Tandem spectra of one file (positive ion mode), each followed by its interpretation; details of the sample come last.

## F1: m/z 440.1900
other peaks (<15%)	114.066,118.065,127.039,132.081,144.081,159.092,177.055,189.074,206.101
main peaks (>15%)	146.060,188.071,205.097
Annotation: Not annotated. RT 0.9 min.

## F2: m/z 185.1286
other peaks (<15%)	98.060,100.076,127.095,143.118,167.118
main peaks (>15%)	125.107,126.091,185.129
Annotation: The ion is C9H17N2O2+. Class: Pyrrolidines. RT 0.8 min.
Peaks: 185.129 = C9H17N2O2+ (precursor) | 143.118 = C7H15N2O+ loss of C2H2O | 126.091 = C7H12NO+ loss of C2H5NO | 125.107 = C7H13N2+ loss of C2H4O2 | 100.076 = C5H10NO+ loss of C4H7NO | 98.060 = C5H8NO+ loss of C4H9NO

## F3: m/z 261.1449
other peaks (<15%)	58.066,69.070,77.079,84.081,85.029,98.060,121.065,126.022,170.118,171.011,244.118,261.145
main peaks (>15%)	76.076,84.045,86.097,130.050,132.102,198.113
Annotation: Level 3: C11H20N2O5 | [M+H]+ | gamma-Glutamylleucine or isomer | CC(C)CC(NC(=O)CCC(N)C(=O)O)C(=O)O. Belongs to Carboxylic acids and derivatives. RT 0.7 min.
Peaks: 261.145 = C11H21N2O5+ (precursor) | 244.118 = C11H18NO5+ loss of NH3 | 198.113 = C10H16NO3+ loss of CH5NO2 | 170.118 = C9H16NO2+ loss of C2H5NO3 | 132.102 = C6H14NO2+ loss of C5H7NO3 | 130.050 = C5H8NO3+ loss of C6H13NO2 | 86.097 = C5H12N+ loss of C6H9NO5 | 84.045 = C4H6NO+ loss of C7H15NO4

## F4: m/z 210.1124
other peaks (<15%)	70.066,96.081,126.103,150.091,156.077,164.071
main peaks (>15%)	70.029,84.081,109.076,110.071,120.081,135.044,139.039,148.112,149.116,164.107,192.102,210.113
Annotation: The ion is C11H16NO3+. Possibly formed in the source. RT 0.9 min.
Peaks: 210.113 = C11H16NO3+ (precursor) | 192.102 = C11H14NO2+ loss of H2O | 164.107 = C10H14NO+ loss of CH2O2 | 164.071 = C9H10NO2+ loss of C2H6O | 150.091 = C9H12NO+ loss of C2H4O2 | 148.112 = C10H14N+ loss of CH2O3 | 139.039 = C7H7O3+ loss of C4H9N | 135.044 = C8H7O2+ loss of C3H9NO | 120.081 = C8H10N+ loss of C3H6O3 | 96.081 = C6H10N+ loss of C5H6O3 | 84.081 = C5H10N+ loss of C6H6O3 | 70.066 = C4H8N+ loss of C7H8O3 | 70.029 = C3H4NO+ loss of C8H12O2

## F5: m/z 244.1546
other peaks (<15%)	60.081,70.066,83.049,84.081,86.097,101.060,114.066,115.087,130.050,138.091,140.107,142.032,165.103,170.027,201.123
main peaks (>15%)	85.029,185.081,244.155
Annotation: CAR 5:1, C12H21NO4, [M+H]+; acylcarnitine by its class-specific fragments. RT 0.8 min.
Peaks: 244.155 = C12H22NO4+ (precursor) | 185.081 = C9H13O4+ loss of C3H9N | 140.107 = C8H14NO+ loss of C4H8O3 | 138.091 = C8H12NO+ loss of C4H10O3 | 130.050 = C5H8NO3+ loss of C7H14O | 101.060 = C5H9O2+ loss of C7H13NO2 | 86.097 = C5H12N+ loss of C7H10O4 | 85.029 = C4H5O2+ loss of C8H17NO2 | 84.081 = C5H10N+ loss of C7H12O4 | 83.049 = C5H7O+ loss of C7H15NO3 | 70.066 = C4H8N+ loss of C8H14O4 | 60.081 = C3H10N+ loss of C9H12O4

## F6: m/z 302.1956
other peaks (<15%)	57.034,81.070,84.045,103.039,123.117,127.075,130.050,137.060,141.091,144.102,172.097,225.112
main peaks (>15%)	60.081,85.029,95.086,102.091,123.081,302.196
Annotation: Level 3: CAR 8:1;O | C15H27NO5 | [M+H]+. RT 1.0 min.
Peaks: 302.196 = C15H28NO5+ (precursor) | 225.112 = C12H17O4+ loss of C3H11NO | 144.102 = C7H14NO2+ loss of C8H14O3 | 141.091 = C8H13O2+ loss of C7H15NO3 | 137.060 = C8H9O2+ loss of C7H19NO3 | 130.050 = C5H8NO3+ loss of C10H20O2 | 123.117 = C9H15+ loss of C6H13NO5 | 123.081 = C8H11O+ loss of C7H17NO4 | 103.039 = C4H7O3+ loss of C11H21NO2 | 102.091 = C5H12NO+ | 95.086 = C7H11+ | 85.029 = C4H5O2+ | 81.070 = C6H9+ | 60.081 = C3H10N+ | 57.034 = C3H5O+

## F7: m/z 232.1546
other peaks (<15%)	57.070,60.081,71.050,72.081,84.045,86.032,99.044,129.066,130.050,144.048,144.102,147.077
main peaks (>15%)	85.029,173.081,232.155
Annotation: The ion is C11H22NO4+. Class: Fatty Acyls. RT 0.9 min.
Peaks: 232.155 = C11H22NO4+ (precursor) | 173.081 = C8H13O4+ loss of C3H9N | 130.050 = C5H8NO3+ loss of C6H14O | 85.029 = C4H5O2+ loss of C7H17NO2 | 60.081 = C3H10N+ loss of C8H12O4

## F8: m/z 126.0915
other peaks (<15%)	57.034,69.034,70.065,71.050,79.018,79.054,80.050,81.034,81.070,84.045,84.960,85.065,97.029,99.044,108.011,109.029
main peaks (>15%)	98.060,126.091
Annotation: The ion is C7H12NO+. Possibly formed in the source. RT 0.7 min.
Peaks: 126.091 = C7H12NO+ (precursor) | 98.060 = C5H8NO+ loss of C2H4 | 85.065 = C5H9O+ loss of C2H3N | 84.045 = C4H6NO+ loss of C3H6 | 81.070 = C6H9+ loss of CH3NO | 81.034 = C5H5O+ loss of C2H7N | 80.050 = C5H6N+ loss of C2H6O | 71.050 = C4H7O+ loss of C3H5N | 70.065 = C4H8N+ loss of C3H4O | 69.034 = C4H5O+ loss of C3H7N

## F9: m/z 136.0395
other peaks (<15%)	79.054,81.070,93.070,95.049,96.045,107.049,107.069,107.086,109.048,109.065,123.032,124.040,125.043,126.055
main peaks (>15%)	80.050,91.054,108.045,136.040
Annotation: The ion is C7H6NO2+. RT 0.8 min.
Peaks: 136.040 = C7H6NO2+ (precursor) | 108.045 = C6H6NO+ loss of CO | 80.050 = C5H6N+ loss of C2O2

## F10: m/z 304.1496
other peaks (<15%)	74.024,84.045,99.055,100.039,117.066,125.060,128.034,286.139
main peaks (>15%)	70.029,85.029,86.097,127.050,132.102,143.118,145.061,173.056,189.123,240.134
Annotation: C12H22N3O6+; most likely C12H21N3O6 as [M+H]+. No structure assigned. Class: Polypeptides. RT 1.0 min.
Possible structures for C12H21N3O6 [M+H]+ (probability): Asp-Gly-Leu, CC(C)CC(NC(=O)CNC(=O)C(N)CC(=O)O)C(=O)O: 0.16 | Asp-Gly-Ile, CCC(C)C(NC(=O)CNC(=O)C(N)CC(=O)O)C(=O)O: 0.09 | other: 0.75
Peaks: 240.134 = C11H18N3O3+ loss of CH2O2 + H2O | 189.123 = C8H17N2O3+ loss of C4H5NO3 | 173.056 = C6H9N2O4+ loss of C6H13NO2 | 145.061 = C5H9N2O3+ loss of C7H13NO3 | 143.118 = C7H15N2O+ loss of C5H7NO5 | 132.102 = C6H14NO2+ loss of C6H8N2O4 | 128.034 = C5H6NO3+ loss of C7H16N2O3 | 127.050 = C5H7N2O2+ loss of C7H15NO4 | 117.066 = C4H9N2O2+ loss of C8H13NO4 | 100.039 = C4H6NO2+ | 99.055 = C4H7N2O+ | 86.097 = C5H12N+ | 85.029 = C4H5O2+ | 84.045 = C4H6NO+ | 74.024 = C2H4NO2+ | 70.029 = C3H4NO+

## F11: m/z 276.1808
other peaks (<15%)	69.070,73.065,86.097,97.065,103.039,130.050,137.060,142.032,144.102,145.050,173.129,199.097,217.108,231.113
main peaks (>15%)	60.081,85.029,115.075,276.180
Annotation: CAR 6:0;O, C13H25NO5, [M+H]+; acylcarnitine by its class-specific fragments. RT 0.6 min.
Peaks: 276.180 = C13H26NO5+ (precursor) | 217.108 = C10H17O5+ loss of C3H9N | 199.097 = C10H15O4+ loss of C3H11NO | 145.050 = C6H9O4+ loss of C7H17NO | 144.102 = C7H14NO2+ loss of C6H12O3 | 137.060 = C8H9O2+ loss of C5H17NO3 | 130.050 = C5H8NO3+ loss of C8H18O2 | 115.075 = C6H11O2+ loss of C7H15NO3 | 103.039 = C4H7O3+ loss of C9H19NO2 | 97.065 = C6H9O+ loss of C7H17NO4 | 86.097 = C5H12N+ loss of C8H14O5 | 85.029 = C4H5O2+ loss of C9H21NO3 | 69.070 = C5H9+ | 60.081 = C3H10N+

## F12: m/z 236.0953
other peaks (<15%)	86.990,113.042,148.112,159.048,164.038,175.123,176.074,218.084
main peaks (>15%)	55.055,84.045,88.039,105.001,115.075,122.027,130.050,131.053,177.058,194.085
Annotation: C9H18NO4S+; most likely C9H17NO4S as [M+H]+. No structure assigned. Class: Carboxylic acids and derivatives. RT 0.7 min.
Possible structures for C9H17NO4S [M+H]+ (probability): 2-acetamido-3-(4-hydroxybutan-2-ylsulfanyl)propanoic acid, CC(=O)NC(CSC(C)CCO)C(=O)O: 0.12 | CC(=O)NC(CSCC(C)CO)C(=O)O: 0.05 | other: 0.83
Peaks: 218.084 = C9H16NO3S+ loss of H2O | 194.085 = C7H16NO3S+ loss of C2H2O | 177.058 = C7H13O3S+ loss of C2H5NO | 176.074 = C7H14NO2S+ loss of C2H4O2 | 164.038 = C5H10NO3S+ loss of C4H8O | 159.048 = C7H11O2S+ loss of C2H7NO2 | 131.053 = C6H11OS+ loss of C3H7NO3 | 130.050 = C5H8NO3+ loss of C4H10OS | 122.027 = C3H8NO2S+ loss of C6H10O2 | 115.075 = C6H11O2+ loss of C3H7NO2S | 113.042 = C6H9S+ loss of C3H9NO4 | 105.001 = C3H5O2S+ loss of C6H13NO2 | 88.039 = C3H6NO2+ loss of C6H12O2S | 86.990 = C3H3OS+ loss of C6H15NO3 | 84.045 = C4H6NO+ loss of C5H12O3S | 55.055 = C4H7+ loss of C5H11NO4S

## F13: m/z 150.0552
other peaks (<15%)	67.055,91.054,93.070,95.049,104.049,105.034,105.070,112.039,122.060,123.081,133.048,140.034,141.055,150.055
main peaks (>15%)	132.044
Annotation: The ion is C8H8NO2+. RT 1.0 min.
Peaks: 150.055 = C8H8NO2+ (precursor) | 132.044 = C8H6NO+ loss of H2O

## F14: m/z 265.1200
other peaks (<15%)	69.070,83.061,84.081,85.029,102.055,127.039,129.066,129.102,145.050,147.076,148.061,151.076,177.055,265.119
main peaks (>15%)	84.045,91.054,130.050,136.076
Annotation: Level 3: C13H16N2O4 | [M+H]+ | Phenylacetylglutamine or isomer | NC(=O)CCC(NC(=O)Cc1ccccc1)C(=O)O. (Organic acids and derivatives / Carboxylic acids and derivatives). RT 1.1 min.
Peaks: 265.119 = C13H17N2O4+ (precursor) | 147.076 = C5H11N2O3+ loss of C8H6O | 136.076 = C8H10NO+ loss of C5H7NO3 | 130.050 = C5H8NO3+ loss of C8H9NO | 129.066 = C5H9N2O2+ loss of C8H8O2 | 102.055 = C4H8NO2+ loss of C9H9NO2 | 91.054 = C7H7+ loss of C6H10N2O4 | 84.045 = C4H6NO+ loss of C9H11NO3 | 83.061 = C4H7N2+ loss of C9H10O4

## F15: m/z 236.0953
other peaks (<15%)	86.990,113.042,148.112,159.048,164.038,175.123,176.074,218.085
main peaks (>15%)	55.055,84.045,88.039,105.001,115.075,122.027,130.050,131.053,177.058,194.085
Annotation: C9H18NO4S+; most likely C9H17NO4S as [M+H]+. No structure assigned. Class: Carboxylic acids and derivatives. RT 0.9 min.
Possible structures for C9H17NO4S [M+H]+ (probability): 2-acetamido-3-(4-hydroxybutan-2-ylsulfanyl)propanoic acid, CC(=O)NC(CSC(C)CCO)C(=O)O: 0.12 | CC(=O)NC(CSCC(C)CO)C(=O)O: 0.05 | other: 0.83
Peaks: 218.085 = C9H16NO3S+ loss of H2O | 194.085 = C7H16NO3S+ loss of C2H2O | 177.058 = C7H13O3S+ loss of C2H5NO | 176.074 = C7H14NO2S+ loss of C2H4O2 | 164.038 = C5H10NO3S+ loss of C4H8O | 159.048 = C7H11O2S+ loss of C2H7NO2 | 131.053 = C6H11OS+ loss of C3H7NO3 | 130.050 = C5H8NO3+ loss of C4H10OS | 122.027 = C3H8NO2S+ loss of C6H10O2 | 115.075 = C6H11O2+ loss of C3H7NO2S | 113.042 = C6H9S+ loss of C3H9NO4 | 105.001 = C3H5O2S+ loss of C6H13NO2 | 88.039 = C3H6NO2+ loss of C6H12O2S | 86.990 = C3H3OS+ loss of C6H15NO3 | 84.045 = C4H6NO+ loss of C5H12O3S | 55.055 = C4H7+ loss of C5H11NO4S

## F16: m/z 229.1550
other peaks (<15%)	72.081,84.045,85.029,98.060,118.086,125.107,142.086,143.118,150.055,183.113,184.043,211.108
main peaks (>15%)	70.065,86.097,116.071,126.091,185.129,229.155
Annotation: C11H21N2O3+; most likely C11H20N2O3 as [M+H]+. No structure assigned. Class: Carboxylic acids and derivatives. RT 0.7 min.
Peaks: 229.155 = C11H21N2O3+ (precursor) | 185.129 = C9H17N2O2+ loss of C2H4O | 183.113 = C9H15N2O2+ loss of C2H6O | 143.118 = C7H15N2O+ loss of C4H6O2 | 142.086 = C7H12NO2+ loss of C4H9NO | 126.091 = C7H12NO+ loss of C4H9NO2 | 125.107 = C7H13N2+ loss of C4H8O3 | 118.086 = C5H12NO2+ loss of C6H9NO | 116.071 = C5H10NO2+ loss of C6H11NO | 98.060 = C5H8NO+ loss of C6H13NO2 | 86.097 = C5H12N+ loss of C6H9NO3 | 85.029 = C4H5O2+ loss of C7H16N2O | 84.045 = C4H6NO+ loss of C7H15NO2 | 72.081 = C4H10N+ loss of C7H11NO3 | 70.065 = C4H8N+ loss of C7H13NO3

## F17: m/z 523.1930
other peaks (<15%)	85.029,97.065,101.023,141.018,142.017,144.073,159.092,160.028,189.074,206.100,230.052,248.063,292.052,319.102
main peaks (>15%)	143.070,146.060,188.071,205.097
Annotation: Not annotated. RT 1.1 min.

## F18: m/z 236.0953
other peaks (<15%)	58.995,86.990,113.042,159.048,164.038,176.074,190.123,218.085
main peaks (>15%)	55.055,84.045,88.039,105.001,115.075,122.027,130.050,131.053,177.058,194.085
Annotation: C9H18NO4S+; most likely C9H17NO4S as [M+H]+. No structure assigned. Class: Carboxylic acids and derivatives. RT 1.1 min.
Possible structures for C9H17NO4S [M+H]+ (probability): 2-acetamido-3-(4-hydroxybutan-2-ylsulfanyl)propanoic acid, CC(=O)NC(CSC(C)CCO)C(=O)O: 0.12 | CC(=O)NC(CSCC(C)CO)C(=O)O: 0.05 | other: 0.83
Peaks: 218.085 = C9H16NO3S+ loss of H2O | 194.085 = C7H16NO3S+ loss of C2H2O | 177.058 = C7H13O3S+ loss of C2H5NO | 176.074 = C7H14NO2S+ loss of C2H4O2 | 164.038 = C5H10NO3S+ loss of C4H8O | 159.048 = C7H11O2S+ loss of C2H7NO2 | 131.053 = C6H11OS+ loss of C3H7NO3 | 130.050 = C5H8NO3+ loss of C4H10OS | 122.027 = C3H8NO2S+ loss of C6H10O2 | 115.075 = C6H11O2+ loss of C3H7NO2S | 113.042 = C6H9S+ loss of C3H9NO4 | 105.001 = C3H5O2S+ loss of C6H13NO2 | 88.039 = C3H6NO2+ loss of C6H12O2S | 86.990 = C3H3OS+ loss of C6H15NO3 | 84.045 = C4H6NO+ loss of C5H12O3S | 55.055 = C4H7+ loss of C5H11NO4S

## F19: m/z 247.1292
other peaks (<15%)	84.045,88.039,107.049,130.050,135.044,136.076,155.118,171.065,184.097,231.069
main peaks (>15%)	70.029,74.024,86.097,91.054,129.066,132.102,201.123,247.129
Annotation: C10H19N2O5+; most likely C10H18N2O5 as [M+H]+. No structure assigned. RT 0.8 min.
Possible structures for C10H18N2O5 [M+H]+ (probability): beta-Aspartylleucine, CC(C)CC(NC(=O)CC(N)C(=O)O)C(=O)O: 0.43 | Asp-Ile, CCC(C)C(NC(=O)C(N)CC(=O)O)C(=O)O: 0.03 | other: 0.54
Peaks: 247.129 = C10H19N2O5+ (precursor) | 201.123 = C9H17N2O3+ loss of CH2O2 | 155.118 = C8H15N2O+ loss of C2H4O4 | 136.076 = C8H10NO+ loss of C2H9NO4 | 132.102 = C6H14NO2+ loss of C4H5NO3 | 129.066 = C5H9N2O2+ loss of C5H10O3 | 107.049 = C7H7O+ loss of C3H12N2O4 | 91.054 = C7H7+ loss of C3H12N2O5 | 88.039 = C3H6NO2+ loss of C7H13NO3 | 86.097 = C5H12N+ loss of C5H7NO5 | 84.045 = C4H6NO+ loss of C6H13NO4 | 74.024 = C2H4NO2+ loss of C8H15NO3 | 70.029 = C3H4NO+ loss of C7H15NO4

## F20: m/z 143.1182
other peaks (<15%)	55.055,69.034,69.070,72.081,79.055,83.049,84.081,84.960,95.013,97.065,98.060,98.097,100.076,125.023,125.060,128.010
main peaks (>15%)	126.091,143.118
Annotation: The ion is C7H15N2O+. RT 0.7 min.
Peaks: 143.118 = C7H15N2O+ (precursor) | 126.091 = C7H12NO+ loss of NH3 | 100.076 = C5H10NO+ loss of C2H5N | 98.060 = C5H8NO+ loss of C2H7N | 97.065 = C6H9O+ loss of CH6N2 | 84.081 = C5H10N+ loss of C2H5NO | 72.081 = C4H10N+ loss of C3H5NO | 69.070 = C5H9+ loss of C2H6N2O | 69.034 = C4H5O+ loss of C3H10N2 | 55.055 = C4H7+ loss of C3H8N2O

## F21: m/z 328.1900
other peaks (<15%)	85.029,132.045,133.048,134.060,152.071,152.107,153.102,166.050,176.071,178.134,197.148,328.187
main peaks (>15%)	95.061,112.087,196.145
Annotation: No annotation. RT 1.0 min.

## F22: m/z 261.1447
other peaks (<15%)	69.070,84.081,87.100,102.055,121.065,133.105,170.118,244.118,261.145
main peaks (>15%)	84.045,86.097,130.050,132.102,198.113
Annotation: C11H20N2O5, seen as [M+H]+. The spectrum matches gamma-Glutamylleucine, CC(C)CC(NC(=O)CCC(N)C(=O)O)C(=O)O (MSI level 2). Stereochemistry is not determined. Class: Organic acids and derivatives / Carboxylic acids and derivatives. RT 1.0 min.
Peaks: 261.145 = C11H21N2O5+ (precursor) | 244.118 = C11H18NO5+ loss of NH3 | 198.113 = C10H16NO3+ loss of CH5NO2 | 170.118 = C9H16NO2+ loss of C2H5NO3 | 132.102 = C6H14NO2+ loss of C5H7NO3 | 130.050 = C5H8NO3+ loss of C6H13NO2 | 102.055 = C4H8NO2+ loss of C7H13NO3 | 86.097 = C5H12N+ loss of C6H9NO5 | 84.045 = C4H6NO+ loss of C7H15NO4

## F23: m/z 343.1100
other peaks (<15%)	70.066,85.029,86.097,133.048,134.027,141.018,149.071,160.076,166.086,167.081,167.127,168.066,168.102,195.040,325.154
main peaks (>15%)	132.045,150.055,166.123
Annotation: No confident match or formula. RT 0.8 min.

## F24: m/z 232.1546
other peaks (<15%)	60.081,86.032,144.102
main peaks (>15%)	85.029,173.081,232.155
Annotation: acylcarnitine; CAR 4:0; C11H21NO4; [M+H]+. RT 0.8 min.
Peaks: 232.155 = C11H22NO4+ (precursor) | 173.081 = C8H13O4+ loss of C3H9N | 85.029 = C4H5O2+ loss of C7H17NO2 | 60.081 = C3H10N+ loss of C8H12O4

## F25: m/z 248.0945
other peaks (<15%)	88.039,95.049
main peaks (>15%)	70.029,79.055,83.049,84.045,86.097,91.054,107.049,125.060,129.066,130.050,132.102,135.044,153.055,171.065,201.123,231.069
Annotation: The ion is C10H18NO4S+. RT 0.9 min.
Peaks: 231.069 = C10H15O4S+ loss of NH3 | 171.065 = C8H11O4+ loss of C2H7NS | 153.055 = C8H9O3+ loss of C2H9NOS | 135.044 = C8H7O2+ loss of C2H11NO2S | 125.060 = C7H9O2+ loss of C3H9NO2S | 107.049 = C7H7O+ loss of C3H11NO3S | 95.049 = C6H7O+ loss of C4H11NO3S | 91.054 = C7H7+ loss of C3H11NO4S | 83.049 = C5H7O+ loss of C5H11NO3S | 79.055 = C6H7+ loss of C4H11NO4S

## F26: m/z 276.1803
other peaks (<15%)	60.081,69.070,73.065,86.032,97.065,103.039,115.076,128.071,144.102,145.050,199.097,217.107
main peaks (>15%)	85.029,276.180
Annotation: Lipid: CAR 6:0;O (C13H25NO5, [M+H]+). RT 1.0 min.
Peaks: 276.180 = C13H26NO5+ (precursor) | 217.107 = C10H17O5+ loss of C3H9N | 145.050 = C6H9O4+ loss of C7H17NO | 128.071 = C6H10NO2+ loss of C7H16O3 | 115.076 = C6H11O2+ loss of C7H15NO3 | 103.039 = C4H7O3+ loss of C9H19NO2 | 85.029 = C4H5O2+ loss of C9H21NO3 | 69.070 = C5H9+ | 60.081 = C3H10N+

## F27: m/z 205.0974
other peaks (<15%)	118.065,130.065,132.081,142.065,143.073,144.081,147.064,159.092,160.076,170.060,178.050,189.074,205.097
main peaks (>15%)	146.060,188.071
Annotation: Putatively Tryptophan (C11H12N2O2, [M+H]+): c1[nH]c2ccccc2c1CC(N)C(=O)O Could also be O=C(O)CNCc1c[nH]c2ccccc12. Belongs to Organoheterocyclic compounds > Indoles and derivatives. RT 1.0 min.
Peaks: 205.097 = C11H13N2O2+ (precursor) | 188.071 = C11H10NO2+ loss of NH3 | 170.060 = C11H8NO+ loss of H2O + NH3 | 160.076 = C10H10NO+ loss of CH3NO | 159.092 = C10H11N2+ loss of CH2O2 | 146.060 = C9H8NO+ loss of C2H5NO | 144.081 = C10H10N+ loss of CH3NO2 | 142.065 = C10H8N+ loss of CH5NO2 | 132.081 = C9H10N+ loss of C2H3NO2 | 130.065 = C9H8N+ loss of C2H5NO2 | 118.065 = C8H8N+ loss of C3H5NO2

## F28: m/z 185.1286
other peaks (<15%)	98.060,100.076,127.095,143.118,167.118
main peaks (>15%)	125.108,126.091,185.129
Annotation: The ion is C9H17N2O2+. Class: Pyrrolidines. RT 0.6 min.
Peaks: 185.129 = C9H17N2O2+ (precursor) | 143.118 = C7H15N2O+ loss of C2H2O | 126.091 = C7H12NO+ loss of C2H5NO | 125.108 = C7H13N2+ loss of C2H4O2 | 100.076 = C5H10NO+ loss of C4H7NO | 98.060 = C5H8NO+ loss of C4H9NO

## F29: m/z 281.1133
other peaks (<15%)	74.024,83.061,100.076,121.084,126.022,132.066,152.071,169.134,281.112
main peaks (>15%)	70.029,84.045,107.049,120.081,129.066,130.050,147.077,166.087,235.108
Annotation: C13H17N2O5+; most likely C13H16N2O5 as [M+H]+. No structure assigned. Class: Carboxylic acids and derivatives. RT 0.8 min.
Possible structures for C13H16N2O5 [M+H]+ (probability): 3-hydroxyphenylacetoylglutamine, NC(=O)CCC(NC(=O)Cc1cccc(O)c1)C(=O)O: 0.10 | NC(=O)CCC(NC(=O)Cc1ccc(O)cc1)C(=O)O (in silico): 0.06 | other: 0.84
Peaks: 281.112 = C13H17N2O5+ (precursor) | 235.108 = C12H15N2O3+ loss of CH2O2 | 166.087 = C9H12NO2+ loss of C4H5NO3 | 152.071 = C8H10NO2+ loss of C5H7NO3 | 147.077 = C5H11N2O3+ loss of C8H6O2 | 132.066 = C5H10NO3+ loss of C8H7NO2 | 130.050 = C5H8NO3+ loss of C8H9NO2 | 129.066 = C5H9N2O2+ loss of C8H8O3 | 120.081 = C8H10N+ loss of C5H7NO5 | 107.049 = C7H7O+ loss of C6H10N2O4 | 100.076 = C5H10NO+ loss of C8H7NO4 | 84.045 = C4H6NO+ loss of C9H11NO4 | 83.061 = C4H7N2+ loss of C9H10O5 | 74.024 = C2H4NO2+ | 70.029 = C3H4NO+

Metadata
Organism: Homo sapiens
Mass spectrometer: Q Exactive
Study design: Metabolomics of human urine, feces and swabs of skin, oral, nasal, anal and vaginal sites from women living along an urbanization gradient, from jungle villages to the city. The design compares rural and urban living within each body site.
Material: urine
Extract: methanol
Clinical group: healthy
Method: C18 positive ESI, Q Exactive
Dataset: Amerindians UrbanizationGradient
Accession: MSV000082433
